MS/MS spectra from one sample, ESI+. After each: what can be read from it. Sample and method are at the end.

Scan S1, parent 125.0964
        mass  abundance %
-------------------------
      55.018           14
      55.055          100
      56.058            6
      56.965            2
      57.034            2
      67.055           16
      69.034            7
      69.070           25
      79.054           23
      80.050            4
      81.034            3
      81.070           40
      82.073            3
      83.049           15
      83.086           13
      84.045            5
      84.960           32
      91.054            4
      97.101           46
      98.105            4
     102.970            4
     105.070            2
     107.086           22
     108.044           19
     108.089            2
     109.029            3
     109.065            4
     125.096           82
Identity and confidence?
The ion is C8H13O+. Estimated probability 1.00. Retention 3.1 min.
Fragment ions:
  55.018: C3H3O+
  55.055: C4H7+
  67.055: C5H7+
  69.034: C4H5O+
  69.070: C5H9+
  79.054: C6H7+
  81.070: C6H9+
  83.049: C5H7O+
  83.086: C6H11+
  91.054: C7H7+
  97.101: C7H13+
  107.086: C8H11+
  109.065: C7H9O+
  125.096: C8H13O+ precursor

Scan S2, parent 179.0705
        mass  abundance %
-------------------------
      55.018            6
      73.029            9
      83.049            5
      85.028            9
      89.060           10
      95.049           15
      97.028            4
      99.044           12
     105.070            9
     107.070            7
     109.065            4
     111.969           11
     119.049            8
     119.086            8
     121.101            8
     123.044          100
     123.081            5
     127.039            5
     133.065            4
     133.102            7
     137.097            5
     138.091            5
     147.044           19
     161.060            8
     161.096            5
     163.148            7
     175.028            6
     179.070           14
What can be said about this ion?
The ion is C10H11O3+. Estimated probability 1.00. Retention 3.0 min.
Fragment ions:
  55.018: C3H3O+
  73.029: C3H5O2+
  83.049: C5H7O+
  85.028: C4H5O2+
  95.049: C6H7O+
  97.028: C5H5O2+
  99.044: C5H7O2+
  105.070: C8H9+
  109.065: C7H9O+
  119.049: C8H7O+
  123.044: C7H7O2+
  123.081: C8H11O+
  127.039: C6H7O3+
  133.065: C9H9O+
  147.044: C9H7O2+
  161.060: C10H9O2+
  179.070: C10H11O3+ precursor

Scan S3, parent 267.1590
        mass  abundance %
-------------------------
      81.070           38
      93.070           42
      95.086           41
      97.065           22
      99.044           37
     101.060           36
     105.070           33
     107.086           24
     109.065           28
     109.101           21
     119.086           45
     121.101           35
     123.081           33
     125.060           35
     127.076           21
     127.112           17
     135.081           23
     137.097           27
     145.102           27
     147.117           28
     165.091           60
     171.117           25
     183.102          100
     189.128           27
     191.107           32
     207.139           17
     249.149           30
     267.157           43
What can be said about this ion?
The ion is C15H23O4+. Estimated probability 1.00. Retention 3.5 min.
Fragment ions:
  81.070: C6H9+
  93.070: C7H9+
  95.086: C7H11+
  97.065: C6H9O+
  99.044: C5H7O2+
  101.060: C5H9O2+
  105.070: C8H9+
  107.086: C8H11+
  109.065: C7H9O+
  109.101: C8H13+
  119.086: C9H11+
  121.101: C9H13+
  123.081: C8H11O+
  125.060: C7H9O2+
  127.076: C7H11O2+
  127.112: C8H15O+
  135.081: C9H11O+
  137.097: C9H13O+
  145.102: C11H13+
  147.117: C11H15+
  165.091: C10H13O2+
  171.117: C13H15+
  183.102: C10H15O3+
  189.128: C13H17O+
  191.107: C12H15O2+
  207.139: C13H19O2+
  249.149: C15H21O3+
  267.157: C15H23O4+ precursor

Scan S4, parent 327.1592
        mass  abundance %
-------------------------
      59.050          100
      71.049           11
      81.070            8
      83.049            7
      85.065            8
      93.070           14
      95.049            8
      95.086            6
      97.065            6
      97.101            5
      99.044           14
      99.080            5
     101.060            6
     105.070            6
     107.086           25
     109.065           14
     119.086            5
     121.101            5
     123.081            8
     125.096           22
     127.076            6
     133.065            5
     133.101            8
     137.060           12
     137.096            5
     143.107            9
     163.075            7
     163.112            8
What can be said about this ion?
Tentative composition C20H23O4+. Estimated probability 0.81. Retention 3.2 min.
Fragment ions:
  59.050: C3H7O+
  71.049: C4H7O+
  81.070: C6H9+
  83.049: C5H7O+
  85.065: C5H9O+
  93.070: C7H9+
  95.049: C6H7O+
  95.086: C7H11+
  97.065: C6H9O+
  97.101: C7H13+
  99.044: C5H7O2+
  99.080: C6H11O+
  101.060: C5H9O2+
  105.070: C8H9+
  107.086: C8H11+
  109.065: C7H9O+
  119.086: C9H11+
  121.101: C9H13+
  123.081: C8H11O+
  125.096: C8H13O+
  127.076: C7H11O2+
  133.065: C9H9O+
  133.101: C10H13+
  137.060: C8H9O2+
  137.096: C9H13O+
  143.107: C8H15O2+
  163.075: C10H11O2+
  163.112: C11H15O+

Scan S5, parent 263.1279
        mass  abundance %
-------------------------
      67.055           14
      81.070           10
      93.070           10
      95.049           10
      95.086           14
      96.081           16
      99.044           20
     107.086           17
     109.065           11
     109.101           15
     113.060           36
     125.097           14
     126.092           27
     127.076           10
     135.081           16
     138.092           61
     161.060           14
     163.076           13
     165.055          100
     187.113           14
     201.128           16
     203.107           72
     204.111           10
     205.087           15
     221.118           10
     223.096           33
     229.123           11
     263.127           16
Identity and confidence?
The ion is C15H19O4+. Estimated probability 0.99. Retention 3.4 min.
Fragment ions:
  67.055: C5H7+
  81.070: C6H9+
  93.070: C7H9+
  95.049: C6H7O+
  95.086: C7H11+
  99.044: C5H7O2+
  107.086: C8H11+
  109.065: C7H9O+
  109.101: C8H13+
  113.060: C6H9O2+
  125.097: C8H13O+
  127.076: C7H11O2+
  135.081: C9H11O+
  161.060: C10H9O2+
  163.076: C10H11O2+
  165.055: C9H9O3+
  187.113: C13H15O+
  201.128: C14H17O+
  203.107: C13H15O2+
  205.087: C12H13O3+
  221.118: C13H17O3+
  223.096: C12H15O4+
  263.127: C15H19O4+ precursor

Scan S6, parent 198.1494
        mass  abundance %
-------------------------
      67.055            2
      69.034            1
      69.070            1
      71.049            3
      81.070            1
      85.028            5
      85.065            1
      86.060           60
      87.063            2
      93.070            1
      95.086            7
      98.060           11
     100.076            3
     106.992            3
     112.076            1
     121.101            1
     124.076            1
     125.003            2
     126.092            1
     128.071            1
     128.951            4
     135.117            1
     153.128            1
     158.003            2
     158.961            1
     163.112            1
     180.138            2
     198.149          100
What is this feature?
The ion is C11H20NO2+. Estimated probability 0.99. Retention 3.6 min.
Fragment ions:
  71.049: C4H7O+
  85.028: C4H5O2+
  86.060: C4H8NO+
  95.086: C7H11+
  98.060: C5H8NO+
  100.076: C5H10NO+
  198.149: C11H20NO2+ precursor

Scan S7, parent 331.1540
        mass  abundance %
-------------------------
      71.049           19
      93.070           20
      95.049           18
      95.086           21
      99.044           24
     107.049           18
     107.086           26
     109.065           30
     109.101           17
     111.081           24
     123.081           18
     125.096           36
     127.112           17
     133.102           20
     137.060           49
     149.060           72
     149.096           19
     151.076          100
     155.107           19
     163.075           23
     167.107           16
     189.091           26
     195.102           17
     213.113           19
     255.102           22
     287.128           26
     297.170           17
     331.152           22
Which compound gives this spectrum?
The ion is C19H23O5+. Estimated probability 0.99. Retention 3.3 min.
Fragment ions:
  71.049: C4H7O+
  93.070: C7H9+
  95.049: C6H7O+
  95.086: C7H11+
  99.044: C5H7O2+
  107.049: C7H7O+
  107.086: C8H11+
  109.065: C7H9O+
  109.101: C8H13+
  111.081: C7H11O+
  123.081: C8H11O+
  125.096: C8H13O+
  127.112: C8H15O+
  133.102: C10H13+
  137.060: C8H9O2+
  149.060: C9H9O2+
  149.096: C10H13O+
  151.076: C9H11O2+
  155.107: C9H15O2+
  163.075: C10H11O2+
  167.107: C10H15O2+
  189.091: C12H13O2+
  195.102: C11H15O3+
  213.113: C11H17O4+
  255.102: C16H15O3+
  287.128: C17H19O4+
  331.152: C19H23O5+ precursor

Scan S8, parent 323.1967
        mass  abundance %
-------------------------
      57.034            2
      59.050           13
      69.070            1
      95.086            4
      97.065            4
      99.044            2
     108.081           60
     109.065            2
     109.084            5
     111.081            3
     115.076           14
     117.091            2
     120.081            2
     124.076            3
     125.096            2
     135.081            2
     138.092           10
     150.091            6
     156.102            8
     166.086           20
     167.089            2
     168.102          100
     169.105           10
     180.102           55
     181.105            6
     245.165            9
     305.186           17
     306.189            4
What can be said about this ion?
Tentative composition C17H27N2O4+. Estimated probability 0.64. Retention 3.1 min.
Fragment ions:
  59.050: C3H7O+
  97.065: C6H9O+
  108.081: C7H10N+
  115.076: C6H11O2+
  138.092: C8H12NO+
  150.091: C9H12NO+
  156.102: C8H14NO2+
  166.086: C9H12NO2+
  168.102: C9H14NO2+
  180.102: C10H14NO2+
  245.165: C15H21N2O+
  305.186: C17H25N2O3+

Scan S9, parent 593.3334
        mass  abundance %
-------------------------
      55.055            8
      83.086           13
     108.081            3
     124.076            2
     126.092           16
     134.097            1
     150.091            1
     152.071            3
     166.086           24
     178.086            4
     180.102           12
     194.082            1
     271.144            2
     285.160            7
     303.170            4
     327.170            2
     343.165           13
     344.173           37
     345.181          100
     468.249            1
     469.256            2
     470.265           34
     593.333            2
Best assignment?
C33H45N4O6+; most likely C33H44N4O6 as [M+H]+. No structure assigned. Likely class: Tetrapyrroles and derivatives. Estimated probability 0.96. Retention 3.4 min.
Structure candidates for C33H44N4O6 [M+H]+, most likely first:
  Urobilinogen, CCC1=C(C)C(Cc2[nH]c(Cc3[nH]c(CC4NC(=O)C(C)=C4CC)c(C)c3CCC(=O)O)c(CCC(=O)O)c2C)NC1=O 0.47
  not listed 0.53
Fragment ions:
  55.055: C4H7+
  83.086: C6H11+
  126.092: C7H12NO+
  166.086: C9H12NO2+
  178.086: C10H12NO2+
  180.102: C10H14NO2+
  285.160: C17H21N2O2+
  303.170: C17H23N2O3+
  343.165: C19H23N2O4+
  344.173: C19H24N2O4+•
  345.181: C19H25N2O4+
  470.265: C26H36N3O5+
  593.333: C33H45N4O6+ precursor

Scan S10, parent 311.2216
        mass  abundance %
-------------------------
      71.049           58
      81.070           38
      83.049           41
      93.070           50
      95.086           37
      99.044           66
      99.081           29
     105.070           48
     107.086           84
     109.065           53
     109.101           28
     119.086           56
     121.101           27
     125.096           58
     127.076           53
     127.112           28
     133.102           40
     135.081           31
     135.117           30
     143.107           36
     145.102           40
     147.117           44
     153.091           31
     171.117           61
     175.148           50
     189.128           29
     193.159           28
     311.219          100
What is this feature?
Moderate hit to Sterebin A, CC(=O)C=CC1C(C)(O)C(O)C(O)C2C(C)(C)CCCC21C; C18H30O4 as [M+H]+. The formula is firmer than the structure. Retention 3.2 min.
Fragment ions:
  81.070: C6H9+
  83.049: C5H7O+
  93.070: C7H9+
  95.086: C7H11+
  99.044: C5H7O2+
  99.081: C6H11O+
  105.070: C8H9+
  107.086: C8H11+
  109.065: C7H9O+
  109.101: C8H13+
  119.086: C9H11+
  121.101: C9H13+
  125.096: C8H13O+
  133.102: C10H13+
  135.081: C9H11O+
  135.117: C10H15+
  145.102: C11H13+
  147.117: C11H15+
  171.117: C13H15+
  175.148: C13H19+
  311.219: C18H31O4+ precursor

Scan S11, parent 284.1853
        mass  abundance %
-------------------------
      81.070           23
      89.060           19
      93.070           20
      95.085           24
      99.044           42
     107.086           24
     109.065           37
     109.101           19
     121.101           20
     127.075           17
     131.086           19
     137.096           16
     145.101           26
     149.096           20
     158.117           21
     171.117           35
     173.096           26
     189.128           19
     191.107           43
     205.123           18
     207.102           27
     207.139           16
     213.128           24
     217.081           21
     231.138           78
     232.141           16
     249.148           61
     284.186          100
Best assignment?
The ion is C15H26NO4+. Estimated probability 1.00. Retention 3.2 min.
Fragment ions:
  81.070: C6H9+
  93.070: C7H9+
  95.085: C7H11+
  99.044: C5H7O2+
  107.086: C8H11+
  109.065: C7H9O+
  109.101: C8H13+
  121.101: C9H13+
  127.075: C7H11O2+
  131.086: C10H11+
  137.096: C9H13O+
  145.101: C11H13+
  149.096: C10H13O+
  158.117: C8H16NO2+
  171.117: C13H15+
  173.096: C12H13O+
  189.128: C13H17O+
  191.107: C12H15O2+
  205.123: C13H17O2+
  207.102: C12H15O3+
  207.139: C13H19O2+
  213.128: C15H17O+
  231.138: C15H19O2+
  249.148: C15H21O3+
  284.186: C15H26NO4+ precursor

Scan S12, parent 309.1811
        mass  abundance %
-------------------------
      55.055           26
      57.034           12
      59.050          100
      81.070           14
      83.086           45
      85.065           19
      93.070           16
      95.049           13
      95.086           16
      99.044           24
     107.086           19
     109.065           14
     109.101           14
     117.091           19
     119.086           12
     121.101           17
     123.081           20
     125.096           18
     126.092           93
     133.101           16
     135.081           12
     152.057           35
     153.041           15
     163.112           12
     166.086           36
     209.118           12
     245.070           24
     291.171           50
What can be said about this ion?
Tentative composition C16H25N2O4+. Estimated probability 0.80. Retention 3.0 min.
Fragment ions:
  55.055: C4H7+
  57.034: C3H5O+
  59.050: C3H7O+
  81.070: C6H9+
  83.086: C6H11+
  85.065: C5H9O+
  93.070: C7H9+
  95.049: C6H7O+
  95.086: C7H11+
  99.044: C5H7O2+
  107.086: C8H11+
  109.065: C7H9O+
  109.101: C8H13+
  117.091: C6H13O2+
  119.086: C9H11+
  121.101: C9H13+
  123.081: C8H11O+
  125.096: C8H13O+
  126.092: C7H12NO+
  133.101: C10H13+
  135.081: C9H11O+
  163.112: C11H15O+
  166.086: C9H12NO2+
  209.118: C12H17O3+
  291.171: C16H23N2O3+

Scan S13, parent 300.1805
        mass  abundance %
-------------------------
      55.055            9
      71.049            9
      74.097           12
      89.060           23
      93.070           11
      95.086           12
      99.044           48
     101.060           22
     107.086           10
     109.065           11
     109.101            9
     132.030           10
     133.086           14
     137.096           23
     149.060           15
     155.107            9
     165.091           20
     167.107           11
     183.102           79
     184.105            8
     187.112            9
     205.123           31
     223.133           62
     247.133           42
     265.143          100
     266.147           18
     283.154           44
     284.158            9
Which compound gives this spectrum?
The ion is C15H26NO5+. Estimated probability 1.00. Retention 3.3 min.
Fragment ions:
  55.055: C4H7+
  71.049: C4H7O+
  89.060: C4H9O2+
  93.070: C7H9+
  95.086: C7H11+
  99.044: C5H7O2+
  101.060: C5H9O2+
  107.086: C8H11+
  109.065: C7H9O+
  109.101: C8H13+
  133.086: C6H13O3+
  137.096: C9H13O+
  149.060: C9H9O2+
  155.107: C9H15O2+
  165.091: C10H13O2+
  167.107: C10H15O2+
  183.102: C10H15O3+
  187.112: C13H15O+
  205.123: C13H17O2+
  223.133: C13H19O3+
  247.133: C15H19O3+
  265.143: C15H21O4+
  283.154: C15H23O5+

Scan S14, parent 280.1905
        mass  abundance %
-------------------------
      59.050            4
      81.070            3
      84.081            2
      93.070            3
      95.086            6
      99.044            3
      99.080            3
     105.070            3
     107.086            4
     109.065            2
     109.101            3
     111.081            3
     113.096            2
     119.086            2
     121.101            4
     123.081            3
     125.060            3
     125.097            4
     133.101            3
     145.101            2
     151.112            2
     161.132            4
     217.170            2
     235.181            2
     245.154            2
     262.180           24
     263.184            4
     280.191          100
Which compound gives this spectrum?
The ion is C16H26NO3+. Estimated probability 0.99. Retention 3.1 min.
Fragment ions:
  59.050: C3H7O+
  81.070: C6H9+
  93.070: C7H9+
  95.086: C7H11+
  99.044: C5H7O2+
  99.080: C6H11O+
  105.070: C8H9+
  107.086: C8H11+
  109.065: C7H9O+
  109.101: C8H13+
  111.081: C7H11O+
  113.096: C7H13O+
  119.086: C9H11+
  121.101: C9H13+
  123.081: C8H11O+
  125.060: C7H9O2+
  125.097: C8H13O+
  133.101: C10H13+
  145.101: C11H13+
  151.112: C10H15O+
  161.132: C12H17+
  245.154: C16H21O2+
  262.180: C16H24NO2+
  280.191: C16H26NO3+ precursor

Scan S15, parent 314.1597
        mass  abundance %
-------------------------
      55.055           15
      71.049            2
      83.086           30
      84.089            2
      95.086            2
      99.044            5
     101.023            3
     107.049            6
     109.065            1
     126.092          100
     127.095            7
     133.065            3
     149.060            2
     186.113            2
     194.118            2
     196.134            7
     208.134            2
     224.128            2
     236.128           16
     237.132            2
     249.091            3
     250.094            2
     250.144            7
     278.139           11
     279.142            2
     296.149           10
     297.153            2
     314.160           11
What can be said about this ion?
The ion is C15H24NO6+. Likely class: Carboxylic acids and derivatives. Estimated probability 0.97. Retention 3.1 min.
Fragment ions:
  55.055: C4H7+
  83.086: C6H11+
  99.044: C5H7O2+
  107.049: C7H7O+
  126.092: C7H12NO+
  196.134: C11H18NO2+
  236.128: C13H18NO3+
  250.144: C14H20NO3+
  278.139: C15H20NO4+
  296.149: C15H22NO5+
  314.160: C15H24NO6+ precursor

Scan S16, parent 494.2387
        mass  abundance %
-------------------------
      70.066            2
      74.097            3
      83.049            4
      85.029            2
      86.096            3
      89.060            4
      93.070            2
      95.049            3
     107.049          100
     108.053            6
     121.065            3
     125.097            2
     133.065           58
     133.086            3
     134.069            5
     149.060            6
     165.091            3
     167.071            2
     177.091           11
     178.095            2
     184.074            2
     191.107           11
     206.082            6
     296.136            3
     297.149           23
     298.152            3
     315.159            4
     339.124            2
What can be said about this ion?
[M+NH4]+ of 1,7-bis(4-hydroxyphenyl)-5-[(2R,3R,4S,5S,6R)-3,4,5-trihydroxy-6-(hydroxymethyl)oxan-2-yl]oxyheptan-3-one (C25H32O9); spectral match. O=C(CCc1ccc(O)cc1)CC(CCc1ccc(O)cc1)OC1OC(CO)C(O)C(O)C1O No standard was run, so an isomer is possible. Retention 3.1 min.
Fragment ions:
  85.029: C4H5O2+
  107.049: C7H7O+
  121.065: C8H9O+
  133.065: C9H9O+
  149.060: C9H9O2+
  165.091: C10H13O2+
  177.091: C11H13O2+
  191.107: C12H15O2+
  297.149: C19H21O3+
  315.159: C19H23O4+

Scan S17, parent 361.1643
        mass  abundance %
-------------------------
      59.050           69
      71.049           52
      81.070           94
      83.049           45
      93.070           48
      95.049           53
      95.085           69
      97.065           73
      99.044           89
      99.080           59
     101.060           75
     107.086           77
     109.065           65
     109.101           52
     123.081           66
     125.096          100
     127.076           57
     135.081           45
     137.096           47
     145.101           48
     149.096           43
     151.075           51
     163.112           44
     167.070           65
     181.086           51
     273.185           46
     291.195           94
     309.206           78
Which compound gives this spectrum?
The ion is C20H25O6+. Estimated probability 0.98. Retention 3.3 min.
Fragment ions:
  59.050: C3H7O+
  71.049: C4H7O+
  81.070: C6H9+
  83.049: C5H7O+
  93.070: C7H9+
  95.049: C6H7O+
  95.085: C7H11+
  97.065: C6H9O+
  99.044: C5H7O2+
  99.080: C6H11O+
  101.060: C5H9O2+
  107.086: C8H11+
  109.065: C7H9O+
  109.101: C8H13+
  123.081: C8H11O+
  125.096: C8H13O+
  127.076: C7H11O2+
  135.081: C9H11O+
  137.096: C9H13O+
  145.101: C11H13+
  149.096: C10H13O+
  151.075: C9H11O2+
  163.112: C11H15O+
  167.070: C9H11O3+
  181.086: C10H13O3+
  273.185: C18H25O2+

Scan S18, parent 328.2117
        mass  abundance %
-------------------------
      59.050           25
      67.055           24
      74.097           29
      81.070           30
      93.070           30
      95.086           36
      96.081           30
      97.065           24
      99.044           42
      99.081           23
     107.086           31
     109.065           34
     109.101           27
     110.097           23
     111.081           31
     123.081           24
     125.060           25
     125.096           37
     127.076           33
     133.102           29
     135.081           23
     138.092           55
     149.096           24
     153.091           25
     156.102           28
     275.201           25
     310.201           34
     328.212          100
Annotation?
The ion is C17H30NO5+. Another ion of the same compound would help confirm this. Estimated probability 0.96. Retention 3.3 min.
Fragment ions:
  59.050: C3H7O+
  67.055: C5H7+
  74.097: C4H12N+
  81.070: C6H9+
  93.070: C7H9+
  95.086: C7H11+
  96.081: C6H10N+
  97.065: C6H9O+
  99.044: C5H7O2+
  99.081: C6H11O+
  107.086: C8H11+
  109.065: C7H9O+
  109.101: C8H13+
  110.097: C7H12N+
  111.081: C7H11O+
  123.081: C8H11O+
  125.060: C7H9O2+
  125.096: C8H13O+
  127.076: C7H11O2+
  133.102: C10H13+
  135.081: C9H11O+
  138.092: C8H12NO+
  149.096: C10H13O+
  153.091: C9H13O2+
  156.102: C8H14NO2+
  328.212: C17H30NO5+ precursor

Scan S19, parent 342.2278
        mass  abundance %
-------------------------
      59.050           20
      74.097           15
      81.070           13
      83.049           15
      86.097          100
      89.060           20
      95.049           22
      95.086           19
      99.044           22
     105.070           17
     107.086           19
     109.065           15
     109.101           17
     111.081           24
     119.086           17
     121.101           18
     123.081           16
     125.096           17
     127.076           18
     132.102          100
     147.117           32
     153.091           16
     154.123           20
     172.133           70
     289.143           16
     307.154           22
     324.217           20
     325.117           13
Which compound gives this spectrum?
C18H32NO5+; most likely C18H31NO5 as [M+H]+. No structure assigned. Estimated probability 0.93. Retention 3.1 min.
Fragment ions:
  59.050: C3H7O+
  74.097: C4H12N+
  81.070: C6H9+
  83.049: C5H7O+
  86.097: C5H12N+
  95.049: C6H7O+
  95.086: C7H11+
  99.044: C5H7O2+
  105.070: C8H9+
  107.086: C8H11+
  109.065: C7H9O+
  109.101: C8H13+
  111.081: C7H11O+
  119.086: C9H11+
  121.101: C9H13+
  123.081: C8H11O+
  125.096: C8H13O+
  127.076: C7H11O2+
  132.102: C6H14NO2+
  147.117: C11H15+
  153.091: C9H13O2+
  154.123: C9H16NO+
  172.133: C9H18NO2+
  324.217: C18H30NO4+

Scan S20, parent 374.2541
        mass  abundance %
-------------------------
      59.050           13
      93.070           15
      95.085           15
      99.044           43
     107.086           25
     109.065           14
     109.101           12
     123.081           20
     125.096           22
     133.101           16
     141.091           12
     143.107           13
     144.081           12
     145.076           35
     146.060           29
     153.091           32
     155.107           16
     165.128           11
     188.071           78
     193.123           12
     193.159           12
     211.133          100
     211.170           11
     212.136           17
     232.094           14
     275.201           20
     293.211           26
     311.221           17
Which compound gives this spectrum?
The ion is C19H36NO6+. Estimated probability 0.93. Retention 3.3 min.
Fragment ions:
  59.050: C3H7O+
  93.070: C7H9+
  95.085: C7H11+
  99.044: C5H7O2+
  107.086: C8H11+
  109.065: C7H9O+
  109.101: C8H13+
  123.081: C8H11O+
  125.096: C8H13O+
  133.101: C10H13+
  141.091: C8H13O2+
  143.107: C8H15O2+
  153.091: C9H13O2+
  155.107: C9H15O2+
  165.128: C11H17O+
  188.071: C11H10NO2+
  193.123: C12H17O2+
  193.159: C13H21O+
  211.133: C12H19O3+
  211.170: C13H23O2+
  275.201: C18H27O2+
  293.211: C18H29O3+

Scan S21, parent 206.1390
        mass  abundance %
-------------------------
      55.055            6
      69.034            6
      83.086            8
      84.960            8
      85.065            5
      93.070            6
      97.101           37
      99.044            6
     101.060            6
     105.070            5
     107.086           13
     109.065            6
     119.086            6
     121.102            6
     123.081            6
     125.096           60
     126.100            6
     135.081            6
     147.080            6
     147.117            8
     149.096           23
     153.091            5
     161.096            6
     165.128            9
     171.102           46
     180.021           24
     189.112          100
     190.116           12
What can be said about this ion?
C9H20NO4+; most likely C9H16O4 as [M+NH4]+. No structure assigned. Estimated probability 0.98. Retention 3.1 min.
Structure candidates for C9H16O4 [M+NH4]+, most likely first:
  Azelaic acid, O=C(O)CCCCCCCC(=O)O 0.24
  not listed 0.76
Fragment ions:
  55.055: C4H7+
  69.034: C4H5O+
  83.086: C6H11+
  85.065: C5H9O+
  93.070: C7H9+
  97.101: C7H13+
  99.044: C5H7O2+
  101.060: C5H9O2+
  105.070: C8H9+
  107.086: C8H11+
  109.065: C7H9O+
  123.081: C8H11O+
  125.096: C8H13O+
  135.081: C9H11O+
  153.091: C9H13O2+
  171.102: C9H15O3+
  189.112: C9H17O4+

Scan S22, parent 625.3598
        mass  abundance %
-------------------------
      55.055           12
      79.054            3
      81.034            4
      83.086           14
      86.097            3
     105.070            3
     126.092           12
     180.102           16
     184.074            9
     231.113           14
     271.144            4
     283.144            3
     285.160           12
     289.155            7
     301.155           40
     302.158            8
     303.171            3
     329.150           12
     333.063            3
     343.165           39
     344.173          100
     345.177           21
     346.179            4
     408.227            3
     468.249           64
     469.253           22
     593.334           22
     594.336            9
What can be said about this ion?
C34H49N4O7+; most likely C34H48N4O7 as [M+H]+. No structure assigned. Likely class: Tetrapyrroles and derivatives. Estimated probability 0.96. Retention 3.4 min.
Fragment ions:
  55.055: C4H7+
  81.034: C5H5O+
  83.086: C6H11+
  126.092: C7H12NO+
  180.102: C10H14NO2+
  231.113: C13H15N2O2+
  285.160: C17H21N2O2+
  289.155: C16H21N2O3+
  301.155: C17H21N2O3+
  329.150: C18H21N2O4+
  343.165: C19H23N2O4+
  344.173: C19H24N2O4+•
  468.249: C26H34N3O5+
  593.334: C33H45N4O6+

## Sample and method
Sample origin: Homo sapiens
MS platform: Q Exactive
Study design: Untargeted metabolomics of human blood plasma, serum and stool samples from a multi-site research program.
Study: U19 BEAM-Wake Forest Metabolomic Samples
